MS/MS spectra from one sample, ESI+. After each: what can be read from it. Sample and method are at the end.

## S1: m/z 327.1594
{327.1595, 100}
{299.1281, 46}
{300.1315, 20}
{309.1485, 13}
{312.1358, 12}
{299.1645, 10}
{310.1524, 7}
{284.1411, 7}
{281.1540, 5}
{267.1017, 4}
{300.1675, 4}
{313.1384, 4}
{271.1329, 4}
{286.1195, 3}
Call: Fragments: 309.1485 C20H21O3+, 299.1645 C19H23O3+, 299.1281 C18H19O4+, 281.1540 C19H21O2+, 271.1329 C17H19O3+, 267.1017 C17H15O3+. C20H23O4+; most likely C20H22O4 as [M+H]+. No structure assigned. RT 6.7 min.

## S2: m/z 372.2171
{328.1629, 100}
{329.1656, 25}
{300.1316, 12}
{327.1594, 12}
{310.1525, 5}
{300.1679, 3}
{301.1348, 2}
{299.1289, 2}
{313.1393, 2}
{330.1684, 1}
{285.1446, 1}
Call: Not annotated. RT 6.7 min.

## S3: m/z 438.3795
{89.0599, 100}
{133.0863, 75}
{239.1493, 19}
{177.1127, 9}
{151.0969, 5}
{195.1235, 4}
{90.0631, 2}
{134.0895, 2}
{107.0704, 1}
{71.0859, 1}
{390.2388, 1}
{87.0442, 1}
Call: Peaks explained: 239.1493 C10H23O6+, 195.1235 C8H19O5+, 151.0969 C6H15O4+. C23H52NO6+; most likely C23H48O6 as [M+NH4]+. No structure assigned. Class: Organooxygen compounds. RT 6.7 min.
Chance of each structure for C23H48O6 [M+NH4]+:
  13% 2-[2-[2-[2-(2-tridecoxyethoxy)ethoxy]ethoxy]ethoxy]ethanol, CCCCCCCCCCCCCOCCOCCOCCOCCOCCO
  8% CCCCCCCCCCCC(C)OCCOCCOCCOCCOCCO (in silico)
  3% CCCCCCCC(CCCCC)OCCOCCOCCOCCOCCO
  76% not listed

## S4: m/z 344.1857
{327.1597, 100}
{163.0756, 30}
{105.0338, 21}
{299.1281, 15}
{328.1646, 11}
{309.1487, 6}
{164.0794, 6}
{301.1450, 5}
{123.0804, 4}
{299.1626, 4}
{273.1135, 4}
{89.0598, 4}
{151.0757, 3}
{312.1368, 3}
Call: Main product ions: 327.1597 C20H23O4+, 163.0756 C10H11O2+, 105.0338 C7H5O+. C20H26NO4+; most likely C20H22O4 as [M+NH4]+. No structure assigned. RT 6.8 min.

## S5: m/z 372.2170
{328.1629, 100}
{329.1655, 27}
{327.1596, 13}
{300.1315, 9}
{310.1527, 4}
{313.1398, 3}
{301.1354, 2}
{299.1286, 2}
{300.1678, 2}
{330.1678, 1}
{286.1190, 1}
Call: No annotation. RT 6.8 min.

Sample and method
Organism: Homo sapiens
Instrument: Q Exactive
Study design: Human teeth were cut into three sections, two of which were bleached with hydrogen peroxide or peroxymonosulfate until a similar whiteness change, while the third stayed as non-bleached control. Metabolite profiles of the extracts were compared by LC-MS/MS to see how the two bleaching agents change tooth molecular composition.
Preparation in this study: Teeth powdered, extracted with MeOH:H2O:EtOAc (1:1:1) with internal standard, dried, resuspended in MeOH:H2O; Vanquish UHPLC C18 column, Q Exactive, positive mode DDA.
Material: tooth crown (enamel and dentin)
Treatment: peroxymonosulfate bleaching
Method: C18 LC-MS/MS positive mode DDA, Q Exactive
Dataset: phase 3 300 human teeth samples
